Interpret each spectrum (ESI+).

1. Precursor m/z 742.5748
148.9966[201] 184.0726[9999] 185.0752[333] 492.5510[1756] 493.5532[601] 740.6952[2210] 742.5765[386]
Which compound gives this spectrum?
ether phosphatidylcholine; PC O-34:3; C42H80NO7P; [M+H]+. Elutes at 649 s.
Fragment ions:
m/z 742.5765 C42H81NO7P+ precursor
m/z 492.5510 C34H70N+

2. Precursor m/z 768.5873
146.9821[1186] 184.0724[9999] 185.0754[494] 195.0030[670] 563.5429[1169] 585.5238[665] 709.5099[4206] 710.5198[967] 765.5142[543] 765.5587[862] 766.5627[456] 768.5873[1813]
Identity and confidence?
Formula C42H84NO7P ([M+Na]+), rings plus double bonds: 2. No structure assigned. Elutes at 660 s.
Fragment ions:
m/z 768.5873 C42H84NNaO7P+ precursor
m/z 709.5099 C39H75NaO7P+ (loss of C3H9N)
m/z 585.5238 C39H69O3+ (loss of C3H15NNaO4P)
m/z 563.5429 C40H69N+•

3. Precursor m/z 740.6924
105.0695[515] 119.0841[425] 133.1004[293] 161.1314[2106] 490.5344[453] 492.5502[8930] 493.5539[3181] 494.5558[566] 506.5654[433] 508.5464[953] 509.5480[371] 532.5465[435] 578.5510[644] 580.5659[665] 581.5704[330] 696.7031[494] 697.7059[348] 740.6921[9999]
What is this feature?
Formula C49H89NO3 ([M+H]+), rings plus double bonds: 6. No structure assigned. Elutes at 743 s.
Fragment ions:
m/z 740.6921 C49H90NO3+ precursor
m/z 580.5659 C37H74NO3+ (loss of C12H16)
m/z 578.5510 C37H72NO3+ (loss of C12H18)
m/z 506.5654 C35H72N+
m/z 492.5502 C34H70N+
m/z 490.5344 C34H68N+
m/z 161.1314 C12H17+
m/z 119.0841 C9H11+
m/z 105.0695 C8H9+

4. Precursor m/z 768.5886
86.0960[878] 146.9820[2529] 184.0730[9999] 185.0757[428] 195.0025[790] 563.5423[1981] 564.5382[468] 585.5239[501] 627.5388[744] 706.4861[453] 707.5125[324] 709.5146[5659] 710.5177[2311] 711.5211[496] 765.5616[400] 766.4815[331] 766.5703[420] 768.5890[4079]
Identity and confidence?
Level 4: C42H84NO7P | [M+Na]+. Elutes at 787 s.
Fragment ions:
m/z 768.5890 C42H84NNaO7P+ precursor
m/z 709.5146 C39H75NaO7P+ (loss of C3H9N)
m/z 627.5388 C36H77NaO4P+ (loss of C6H7NO3)
m/z 585.5239 C39H69O3+ (loss of C3H15NNaO4P)
m/z 563.5423 C40H69N+•
m/z 195.0025 C3H9NaO6P+
m/z 146.9820 C2H5NaO4P+
m/z 86.0960 C5H12N+

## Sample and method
Source given for the study: food metagenome
MS platform: maXis
Study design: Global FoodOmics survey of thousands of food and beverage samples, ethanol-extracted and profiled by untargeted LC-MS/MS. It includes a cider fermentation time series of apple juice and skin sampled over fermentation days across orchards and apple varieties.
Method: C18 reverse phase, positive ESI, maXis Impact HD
Extract: ethanol-water
Material: food
Dataset: GFOP - Food - Plate1-26;28
